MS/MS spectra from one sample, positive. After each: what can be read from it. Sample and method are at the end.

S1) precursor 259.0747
m/z 80.0502 (rel. 62)[C5H6N+] 112.0874 (rel. 316) 114.0377 (rel. 79)[C5H8NS+] 142.0323 (rel. 999)[C6H8NOS+] 170.0272 (rel. 209)[C7H8NO2S+] 181.0503 (rel. 21) 199.0539 (rel. 50)[C8H11N2O2S+] 227.0490 (rel. 44)[C9H11N2O3S+] 241.0653 (rel. 21).
ID: C10H15N2O4S+; most likely C10H14N2O4S as [M+H]+. No structure assigned. Class: Carboxylic acids and derivatives. It comes off at 178 s.

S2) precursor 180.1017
m/z 79.0551 (rel. 21) 91.0549 (rel. 999)[C7H7+] 105.0341 (rel. 26) 120.0813 (rel. 21) 121.0652 (rel. 51)[C8H9O+] 134.0596 (rel. 28) 134.1049 (rel. 32) 138.0917 (rel. 46)[C8H12NO+] 152.0708 (rel. 51)[C8H10NO2+] 152.1070 (rel. 20) 162.0555 (rel. 70) 162.0910 (rel. 128)[C10H12NO+] 163.0755 (rel. 138)[C10H11O2+] 180.1023 (rel. 268)[C10H14NO2+ precursor].
ID: C10H14NO2+; most likely C10H13NO2 as [M+H]+. No structure assigned. It comes off at 179 s.
Structure candidates for C10H13NO2 [M+H]+, most likely first: 2-(benzylamino)propanoic acid, CC(NCc1ccccc1)C(=O)O, p=0.34; something else, p=0.66

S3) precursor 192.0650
m/z 100.0762 (rel. 39) 101.0600 (rel. 66) 119.0495 (rel. 610)[C8H7O+] 120.0445 (rel. 49)[C7H6NO+] 132.0445 (rel. 46)[C8H6NO+] 133.0651 (rel. 21) 146.0602 (rel. 421)[C9H8NO+] 148.0396 (rel. 158)[C8H6NO2+] 161.0430 (rel. 23) 164.0705 (rel. 34) 174.0552 (rel. 999)[C10H8NO2+] 192.0654 (rel. 403)[C10H10NO3+ precursor].
ID: The ion is C10H10NO3+. It comes off at 179 s.

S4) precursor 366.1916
m/z 91.0548 (rel. 228)[C7H7+] 114.0555 (rel. 75)[C5H8NO2+] 132.0656 (rel. 99)[C5H10NO3+] 156.0661 (rel. 58)[C7H10NO3+] 175.1129 (rel. 35) 217.1228 (rel. 70)[C14H17O2+] 246.1495 (rel. 68)[C15H20NO2+] 274.1072 (rel. 69) 288.1261 (rel. 41) 312.1625 (rel. 39) 316.1201 (rel. 97) 330.1724 (rel. 37) 348.1813 (rel. 999)[C19H26NO5+] 366.1942 (rel. 401)[C19H28NO6+ precursor].
ID: Best formula C19H27NO6 as [M+H]+; not identified further. It comes off at 179 s.

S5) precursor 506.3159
m/z 87.0447 (rel. 140)[C4H7O2+] 89.0604 (rel. 999)[C4H9O2+] 99.0447 (rel. 46) 101.0603 (rel. 149) 133.0862 (rel. 839)[C6H13O3+] 145.0860 (rel. 128) 177.1127 (rel. 168)[C8H17O4+] 189.1125 (rel. 31) 195.1232 (rel. 47) 215.1283 (rel. 35) 239.1495 (rel. 40) 251.1499 (rel. 30) 445.2658 (rel. 33) 489.2911 (rel. 203)[C21H45O12+].
ID: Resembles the [M+NH4]+ spectrum of undecaethylene glycol (OCCOCCOCCOCCOCCOCCOCCOCCOCCOCCOCCO, m/z 520.3328); the precursor differs by -CH2. Ion C21H48NO12+, neutral C21H44O12. The formula is firmer than the structure. It comes off at 181 s.

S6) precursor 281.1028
m/z 99.0446 (rel. 999)[C5H7O2+] 151.0753 (rel. 570)[C9H11O2+] 161.0960 (rel. 506)[C11H13O+] 175.0753 (rel. 804)[C11H11O2+] 203.0695 (rel. 466) 204.0652 (rel. 508) 217.0848 (rel. 448) 217.1220 (rel. 603) 221.0789 (rel. 535) 235.0956 (rel. 574) 245.1164 (rel. 506) 263.0890 (rel. 582) 263.1261 (rel. 715) 281.1032 (rel. 806)[C14H17O6+ precursor].
ID: The ion is C14H17O6+. It comes off at 184 s.

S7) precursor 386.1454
m/z 245.0800 (rel. 298) 245.1176 (rel. 324)[C15H17O3+] 287.0925 (rel. 403)[C16H15O5+] 291.0869 (rel. 345)[C15H15O6+] 305.1024 (rel. 639)[C16H17O6+] 305.1385 (rel. 361) 315.1238 (rel. 325) 323.1132 (rel. 421)[C16H19O7+] 333.0970 (rel. 678)[C17H17O7+] 333.1339 (rel. 626) 351.1080 (rel. 999)[C17H19O8+] 351.1447 (rel. 629) 369.1162 (rel. 548) 369.1599 (rel. 374).
ID: C17H24NO9+; most likely C17H20O9 as [M+NH4]+. No structure assigned. It comes off at 187 s.

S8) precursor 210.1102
m/z 109.0649 (rel. 38)[C7H9O+] 122.0606 (rel. 81)[C7H8NO+] 136.0755 (rel. 34)[C8H10NO+] 138.0911 (rel. 40)[C8H12NO+] 150.0547 (rel. 68) 150.0910 (rel. 160)[C9H12NO+] 151.0753 (rel. 40)[C9H11O2+] 164.0159 (rel. 72) 164.1062 (rel. 93)[C8H15NNaO+] 168.0657 (rel. 30) 182.1176 (rel. 32) 192.0644 (rel. 26) 192.1015 (rel. 134) 210.1103 (rel. 999)[C9H17NNaO3+ precursor].
ID: C9H17NNaO3+; most likely C9H17NO3 as [M+Na]+. No structure assigned. Another ion of the same compound would help confirm this. It comes off at 191 s.

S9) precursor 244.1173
m/z 96.0450 (rel. 68)[C5H6NO+] 98.0607 (rel. 22) 128.0710 (rel. 230)[C6H10NO2+] 138.0549 (rel. 24) 139.0758 (rel. 31) 141.0914 (rel. 22) 158.0813 (rel. 33) 167.0704 (rel. 39) 170.0814 (rel. 999)[C8H12NO3+] 209.0810 (rel. 26) 212.0920 (rel. 625)[C10H14NO4+] 244.1181 (rel. 47)[C11H18NO5+ precursor].
ID: The ion is C11H18NO5+. It comes off at 193 s.

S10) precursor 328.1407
m/z 187.1125 (rel. 268)[C13H15O+] 229.1228 (rel. 300) 233.0811 (rel. 311)[C13H13O4+] 247.0967 (rel. 506)[C14H15O4+] 247.1344 (rel. 288) 264.1016 (rel. 357)[C14H16O5+•] 265.1077 (rel. 529)[C14H17O5+] 268.1551 (rel. 261) 275.0924 (rel. 392)[C15H15O5+] 275.1282 (rel. 452) 293.1026 (rel. 999)[C15H17O6+] 293.1389 (rel. 584) 311.1133 (rel. 798)[C15H19O7+] 311.1498 (rel. 431).
ID: The ion is C15H22NO7+. It comes off at 193 s.

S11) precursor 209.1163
m/z 81.0706 (rel. 113)[C6H9+] 93.0705 (rel. 56)[C7H9+] 107.0860 (rel. 99)[C8H11+] 109.0653 (rel. 116)[C7H9O+] 121.1015 (rel. 68)[C9H13+] 127.0756 (rel. 115)[C7H11O2+] 131.0858 (rel. 159)[C10H11+] 145.1013 (rel. 101)[C11H13+] 149.0601 (rel. 82)[C9H9O2+] 149.0963 (rel. 626)[C10H13O+] 163.1119 (rel. 101)[C11H15O+] 173.0964 (rel. 231)[C12H13O+] 191.1068 (rel. 999)[C12H15O2+] 209.1158 (rel. 127)[C12H17O3+ precursor].
ID: The ion is C12H17O3+. It comes off at 197 s.

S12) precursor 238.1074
m/z 91.0549 (rel. 559)[C7H7+] 102.0556 (rel. 64)[C4H8NO2+] 115.0757 (rel. 24) 120.0659 (rel. 999)[C4H10NO3+] 149.1073 (rel. 20) 150.0915 (rel. 27) 160.0755 (rel. 22) 175.0870 (rel. 36) 178.0863 (rel. 306)[C10H12NO2+] 195.1133 (rel. 26) 206.0810 (rel. 64)[C11H12NO3+] 220.0965 (rel. 80)[C12H14NO3+] 221.0812 (rel. 28) 238.1071 (rel. 216)[C12H16NO4+ precursor].
ID: C12H16NO4+; most likely C12H15NO4 as [M+H]+. No structure assigned. It comes off at 198 s.

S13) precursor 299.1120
m/z 119.0496 (rel. 154)[C8H7O+] 147.0443 (rel. 177)[C9H7O2+] 147.0808 (rel. 100)[C10H11O+] 161.0963 (rel. 100)[C11H13O+] 175.0392 (rel. 466) 175.0750 (rel. 93)[C11H11O2+] 179.0705 (rel. 119)[C10H11O3+] 193.0860 (rel. 108)[C11H13O3+] 203.1075 (rel. 102)[C13H15O2+] 207.0655 (rel. 999)[C11H11O4+] 221.0808 (rel. 140)[C12H13O4+] 221.1169 (rel. 95)[C13H17O3+] 239.0916 (rel. 96)[C12H15O5+] 263.1276 (rel. 110).
ID: C14H19O7+; most likely C14H18O7 as [M+H]+. No structure assigned. It comes off at 202 s.
Structure candidates for C14H18O7 [M+H]+, most likely first: COc1cc(C=CC(=O)OC(CO)CO)cc(OC)c1O, p=0.09; COc1cc(C=CC(=O)OCC(O)CO)cc(OC)c1O (in silico), p=0.03; something else, p=0.88

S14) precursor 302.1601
m/z 135.0805 (rel. 274)[C9H11O+] 161.0601 (rel. 504)[C10H9O2+] 161.0963 (rel. 416)[C11H13O+] 179.1069 (rel. 275)[C11H15O2+] 189.0913 (rel. 616)[C12H13O2+] 207.1017 (rel. 999)[C12H15O3+] 221.1178 (rel. 420)[C13H17O3+] 239.1276 (rel. 356)[C13H19O4+] 249.1127 (rel. 558)[C14H17O4+] 249.1487 (rel. 393) 267.1234 (rel. 845)[C14H19O5+] 267.1596 (rel. 360) 285.0982 (rel. 261) 285.1339 (rel. 540)[C14H21O6+].
ID: C14H24NO6+; most likely C14H20O6 as [M+NH4]+. No structure assigned. It comes off at 212 s.

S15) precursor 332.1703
m/z 177.0913 (rel. 490)[C11H13O2+] 191.1070 (rel. 398)[C12H15O2+] 205.0859 (rel. 392)[C12H13O3+] 219.1018 (rel. 564)[C13H15O3+] 237.0764 (rel. 375)[C12H13O5+] 237.1121 (rel. 741)[C13H17O4+] 247.0969 (rel. 435)[C14H15O4+] 251.1285 (rel. 532)[C14H19O4+] 265.1076 (rel. 564)[C14H17O5+] 279.1231 (rel. 644)[C15H19O5+] 283.0820 (rel. 446) 283.1183 (rel. 483)[C14H19O6+] 297.0974 (rel. 353) 297.1339 (rel. 999)[C15H21O6+].
ID: C15H26NO7+; most likely C15H22O7 as [M+NH4]+. No structure assigned. It comes off at 219 s.
Structure candidates for C15H22O7 [M+NH4]+, most likely first: COC(=O)C(C)C1CCC(=O)C2CCC3(C)OOC21C(O)O3, p=0.19; something else, p=0.81

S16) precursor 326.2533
m/z 115.0758 (rel. 101)[C6H11O2+] 117.0914 (rel. 999)[C6H13O2+] 175.1331 (rel. 311)[C9H19O3+] 203.1070 (rel. 89) 217.1228 (rel. 85) 231.1019 (rel. 95) 233.1746 (rel. 66)[C12H25O4+] 245.1180 (rel. 128) 249.1126 (rel. 101) 263.1285 (rel. 140) 291.1233 (rel. 194) 291.1590 (rel. 77) 309.1339 (rel. 248) 309.2273 (rel. 365)[C15H33O6+].
ID: C15H36NO6+; most likely C15H32O6 as [M+NH4]+. No structure assigned. It comes off at 222 s.

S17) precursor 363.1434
m/z 99.0444 (rel. 185)[C5H7O2+] 211.1121 (rel. 226)[C15H15O+] 239.1067 (rel. 203)[C16H15O2+] 257.1173 (rel. 227)[C16H17O3+] 271.1342 (rel. 221)[C17H19O3+] 285.1136 (rel. 245)[C17H17O4+] 299.1282 (rel. 185)[C18H19O4+] 299.1647 (rel. 260) 317.1401 (rel. 219)[C18H21O5+] 327.1597 (rel. 259) 331.1254 (rel. 288) 345.1352 (rel. 364)[C19H21O6+] 345.1708 (rel. 329) 363.1437 (rel. 999)[C19H23O7+ precursor].
ID: The ion is C19H23O7+. It comes off at 224 s.

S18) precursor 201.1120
m/z 81.0705 (rel. 75)[C6H9+] 95.0861 (rel. 265)[C7H11+] 97.0654 (rel. 35) 105.0704 (rel. 43)[C8H9+] 107.0860 (rel. 40) 109.0652 (rel. 37) 123.0808 (rel. 588)[C8H11O+] 133.0650 (rel. 48)[C9H9O+] 141.0549 (rel. 35) 141.0912 (rel. 72)[C8H13O2+] 151.0755 (rel. 999)[C9H11O2+] 155.1068 (rel. 158)[C9H15O2+] 169.0861 (rel. 73)[C9H13O3+] 183.1020 (rel. 34).
ID: The ion is C10H17O4+. It comes off at 229 s.

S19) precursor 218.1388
m/z 95.0861 (rel. 114)[C7H11+] 123.0808 (rel. 247)[C8H11O+] 133.0650 (rel. 24) 141.0914 (rel. 41)[C8H13O2+] 151.0756 (rel. 999)[C9H11O2+] 155.1068 (rel. 232)[C9H15O2+] 169.0861 (rel. 98)[C9H13O3+] 183.1019 (rel. 126)[C10H15O3+] 187.0968 (rel. 75)[C9H15O4+] 201.1125 (rel. 167)[C10H17O4+].
ID: The ion is C10H20NO4+. It comes off at 230 s.

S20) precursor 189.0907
m/z 91.0549 (rel. 22)[C7H7+] 95.0498 (rel. 15)[C6H7O+] 105.0704 (rel. 61)[C8H9+] 119.0860 (rel. 55)[C9H11+] 128.0623 (rel. 35)[C10H8+•] 129.0699 (rel. 16)[C10H9+] 133.1014 (rel. 29)[C10H13+] 141.0548 (rel. 23) 143.0858 (rel. 72)[C11H11+] 145.1013 (rel. 12)[C11H13+] 146.0728 (rel. 17)[C10H10O+•] 147.0807 (rel. 114)[C10H11O+] 161.0962 (rel. 131)[C11H13O+] 189.0912 (rel. 999)[C12H13O2+ precursor].
ID: The ion is C12H13O2+. It comes off at 230 s.

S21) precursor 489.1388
m/z 135.0444 (rel. 70)[C8H7O2+] 285.0762 (rel. 83)[C16H13O5+] 297.0760 (rel. 540)[C17H13O5+] 309.0761 (rel. 210)[C18H13O5+] 325.0711 (rel. 72)[C18H13O6+] 327.0866 (rel. 611)[C18H15O6+] 351.0876 (rel. 112)[C20H15O6+] 369.0970 (rel. 476)[C20H17O7+] 381.0970 (rel. 223)[C21H17O7+] 393.0967 (rel. 138)[C22H17O7+] 411.1074 (rel. 259)[C22H19O8+] 429.1180 (rel. 265)[C22H21O9+] 471.1273 (rel. 158) 489.1385 (rel. 999)[C24H25O11+ precursor].
ID: C24H25O11+; most likely C24H24O11 as [M+H]+. No structure assigned. It comes off at 237 s.
Structure candidates for C24H24O11 [M+H]+, most likely first: COc1ccc(-c2cc(=O)c3c(O)cc(O)c(C4OC(CO)C(O)C(O)C4OC(C)=O)c3o2)cc1 (in silico), p=0.15; something else, p=0.85

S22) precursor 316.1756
m/z 104.0711 (rel. 999) 121.0652 (rel. 179)[C8H9O+] 135.0806 (rel. 191)[C9H11O+] 163.0755 (rel. 232)[C10H11O2+] 203.1070 (rel. 232)[C13H15O2+] 221.1172 (rel. 218)[C13H17O3+] 235.1331 (rel. 197)[C14H19O3+] 249.1120 (rel. 305)[C14H17O4+] 253.1434 (rel. 172)[C14H21O4+] 263.1285 (rel. 252)[C15H19O4+] 267.0868 (rel. 200) 267.1230 (rel. 190)[C14H19O5+] 281.1388 (rel. 497)[C15H21O5+] 299.1493 (rel. 170)[C15H23O6+].
ID: The ion is C15H26NO6+. It comes off at 237 s.

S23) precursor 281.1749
m/z 119.0858 (rel. 52)[C9H11+] 147.0805 (rel. 61)[C10H11O+] 161.0598 (rel. 48) 161.1325 (rel. 47)[C12H17+] 171.1169 (rel. 41)[C13H15+] 175.0755 (rel. 168) 175.1482 (rel. 88)[C13H19+] 177.0911 (rel. 54)[C11H13O2+] 185.1326 (rel. 77)[C14H17+] 189.1274 (rel. 108)[C13H17O+] 203.1432 (rel. 224)[C14H19O+] 231.1380 (rel. 999)[C15H19O2+] 249.1485 (rel. 210)[C15H21O3+] 263.1639 (rel. 68)[C16H23O3+].
ID: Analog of 5,8-Dihydroxy-3,5,8-trimethyl-4a,5,6,7,7a,8,9,9a-octahydroazuleno[6,5-b]furan-2(4H)-one (CC1=C2CC3C(CCC3(C)O)C(C)(O)CC2OC1=O); mass difference +14.0157, +CH2. Formula C16H24O4, [M+H]+. Likely change: one more CH2 (methylated form or homolog). The formula is firmer than the structure. It comes off at 245 s.

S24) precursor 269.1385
m/z 107.0860 (rel. 464)[C8H11+] 125.0600 (rel. 541)[C7H9O2+] 127.0756 (rel. 534)[C7H11O2+] 135.0807 (rel. 465)[C9H11O+] 145.1014 (rel. 520)[C11H13+] 149.0963 (rel. 679)[C10H13O+] 163.0758 (rel. 411)[C10H11O2+] 163.1119 (rel. 490)[C11H15O+] 177.0913 (rel. 865)[C11H13O2+] 191.1069 (rel. 999)[C12H15O2+] 209.0815 (rel. 451)[C11H13O4+] 209.1172 (rel. 759)[C12H17O3+] 237.1124 (rel. 946)[C13H17O4+] 251.1646 (rel. 560).
ID: The ion is C14H21O5+. It comes off at 247 s.

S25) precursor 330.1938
m/z 175.1117 (rel. 401)[C12H15O+] 189.1273 (rel. 544)[C13H17O+] 217.1225 (rel. 999)[C14H17O2+] 221.1171 (rel. 405)[C13H17O3+] 235.1328 (rel. 932)[C14H19O3+] 249.1488 (rel. 889)[C15H21O3+] 253.1077 (rel. 405)[C13H17O5+] 263.1293 (rel. 857)[C15H19O4+] 267.1582 (rel. 386) 277.1449 (rel. 379)[C16H21O4+] 281.1036 (rel. 391) 281.1399 (rel. 813)[C15H21O5+] 295.1556 (rel. 814)[C16H23O5+] 313.1658 (rel. 404)[C16H25O6+].
ID: C16H28NO6+; most likely C16H24O6 as [M+NH4]+. No structure assigned. It comes off at 259 s.

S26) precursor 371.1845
m/z 81.0705 (rel. 141)[C6H9+] 93.0704 (rel. 230)[C7H9+] 107.0862 (rel. 163)[C8H11+] 109.1017 (rel. 132)[C8H13+] 119.0858 (rel. 139)[C9H11+] 133.1015 (rel. 242)[C10H13+] 134.1047 (rel. 166) 135.0805 (rel. 165)[C9H11O+] 149.0962 (rel. 154)[C10H13O+] 161.0967 (rel. 130)[C11H13O+] 173.0965 (rel. 188)[C12H13O+] 201.0909 (rel. 177)[C13H13O2+] 353.1747 (rel. 197)[C22H25O4+] 371.1850 (rel. 999)[C22H27O5+ precursor].
ID: Best ion formula, uncertain: C22H27O5+. It comes off at 282 s.

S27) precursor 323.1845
m/z 145.1013 (rel. 254)[C11H13+] 189.0909 (rel. 259)[C12H13O2+] 203.1066 (rel. 259)[C13H15O2+] 217.1222 (rel. 223)[C14H17O2+] 231.1023 (rel. 297) 231.1381 (rel. 259)[C15H19O2+] 245.1173 (rel. 240)[C15H17O3+] 245.1539 (rel. 326)[C16H21O2+] 263.1286 (rel. 234)[C15H19O4+] 273.1492 (rel. 233)[C17H21O3+] 291.1241 (rel. 234) 291.1603 (rel. 264)[C17H23O4+] 305.1754 (rel. 400)[C18H25O4+] 323.1858 (rel. 999)[C18H27O5+ precursor].
ID: Best ion formula, uncertain: C18H27O5+. It comes off at 289 s.

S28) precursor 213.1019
m/z 93.0704 (rel. 76)[C7H9+] 94.0657 (rel. 999)[C6H8N+ (*Nc1ccccc1)] 95.0498 (rel. 49)[C6H7O+] 107.0862 (rel. 57) 121.0655 (rel. 55)[C8H9O+] 121.1017 (rel. 87) 135.1171 (rel. 64) 139.0758 (rel. 44) 153.1279 (rel. 48) 157.1016 (rel. 46)[C12H13+] 185.0970 (rel. 44) 195.1178 (rel. 46) 195.1384 (rel. 55) 213.1028 (rel. 297)[C13H13N2O+ precursor].
ID: [M+H]+ of C13H12N2O: 1,3-Diphenylurea, O=C(Nc1ccccc1)Nc1ccccc1. It comes off at 289 s.
Structure candidates for C13H12N2O [M+H]+, most likely first: 1,3-Diphenylurea, O=C(Nc1ccccc1)Nc1ccccc1, p=0.98; something else, p=0.02

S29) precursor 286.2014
m/z 81.0706 (rel. 123)[C6H9+] 90.0556 (rel. 396) 95.0859 (rel. 113)[C7H11+] 101.0603 (rel. 565)[C5H9O2+] 121.1015 (rel. 103)[C9H13+] 123.1171 (rel. 510)[C9H15+] 125.0963 (rel. 108)[C8H13O+] 129.0549 (rel. 256)[C6H9O3+] 141.1275 (rel. 999)[C9H17O+] 163.1120 (rel. 276) 181.1225 (rel. 238)[C11H17O2+] 233.1539 (rel. 132)[C15H21O2+] 251.1644 (rel. 666)[C15H23O3+] 269.1748 (rel. 337)[C15H25O4+].
ID: The ion is C15H28NO4+. It comes off at 291 s.

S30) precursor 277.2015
m/z 143.0859 (rel. 44)[C11H11+] 157.1017 (rel. 55) 161.0965 (rel. 39) 171.1382 (rel. 999)[C10H19O2+] 175.1119 (rel. 66)[C12H15O+] 189.0916 (rel. 51) 189.1278 (rel. 46)[C13H17O+] 199.1123 (rel. 59) 203.1068 (rel. 72) 213.1280 (rel. 39) 217.0867 (rel. 72) 217.1226 (rel. 99) 245.1172 (rel. 67) 259.1697 (rel. 46).
ID: C14H29O5+; most likely C14H28O5 as [M+H]+. No structure assigned. It comes off at 292 s.
Structure candidates for C14H28O5 [M+H]+, most likely first: 2-[2-(2-hydroxyethoxy)ethoxy]ethyl octanoate, CCCCCCCC(=O)OCCOCCOCCO, p=0.18; something else, p=0.82

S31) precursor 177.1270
m/z 83.0498 (rel. 52)[C5H7O+] 93.0705 (rel. 37)[C7H9+] 97.0654 (rel. 42)[C6H9O+] 105.0704 (rel. 32)[C8H9+] 107.0860 (rel. 55)[C8H11+] 117.0703 (rel. 184)[C9H9+] 119.0859 (rel. 83)[C9H11+] 121.0651 (rel. 24)[C8H9O+] 121.1015 (rel. 19)[C9H13+] 131.0859 (rel. 50)[C10H11+] 133.1014 (rel. 30)[C10H13+] 135.0807 (rel. 26)[C9H11O+] 159.1170 (rel. 156)[C12H15+] 177.1276 (rel. 999)[C12H17O+ precursor].
ID: The ion is C12H17O+. It comes off at 300 s.

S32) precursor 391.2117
m/z 93.0706 (rel. 161)[C7H9+] 107.0863 (rel. 137)[C8H11+] 133.1016 (rel. 186)[C10H13+] 145.1019 (rel. 136)[C11H13+] 149.0236 (rel. 999)[C8H5O3+] 157.1013 (rel. 138)[C12H13+] 161.0966 (rel. 146)[C11H13O+] 299.1285 (rel. 146) 299.1649 (rel. 138)[C19H23O3+] 313.1433 (rel. 164)[C19H21O4+] 341.1757 (rel. 187)[C21H25O4+] 359.1860 (rel. 185)[C21H27O5+] 373.1985 (rel. 153) 391.2163 (rel. 310)[C22H31O6+ precursor].
ID: The ion is C22H31O6+. It comes off at 301 s.

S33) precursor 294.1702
m/z 165.0913 (rel. 180)[C10H13O2+] 189.0915 (rel. 126)[C12H13O2+] 189.1274 (rel. 112)[C13H17O+] 199.1123 (rel. 89)[C14H15O+] 203.1069 (rel. 145)[C13H15O2+] 213.1272 (rel. 101)[C15H17O+] 215.1075 (rel. 161)[C14H15O2+] 217.0864 (rel. 590)[C13H13O3+] 217.1212 (rel. 188) 231.1383 (rel. 999)[C15H19O2+] 241.1225 (rel. 320)[C16H17O2+] 259.1333 (rel. 912)[C16H19O3+] 277.1439 (rel. 829)[C16H21O4+] 277.2176 (rel. 95).
ID: C16H24NO4+; most likely C16H20O4 as [M+NH4]+. No structure assigned. It comes off at 304 s.
Structure candidates for C16H20O4 [M+NH4]+, most likely first: CC1=C(C)C(=O)C(CCC2(C)CCC(=O)O2)=C(C)C1=O, p=0.24; CC(=CCC1=C(C)C(=O)C(C)=C(C)C1=O)CCC(=O)O, p=0.16; something else, p=0.60

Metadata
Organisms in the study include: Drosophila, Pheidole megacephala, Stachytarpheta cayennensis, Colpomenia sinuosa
Instrument: Q Exactive
Material: seawater dissolved organic matter
Latitude and longitude as deposited: 21.64 N, 158.06 W
Extract: methanol (100%)
Method: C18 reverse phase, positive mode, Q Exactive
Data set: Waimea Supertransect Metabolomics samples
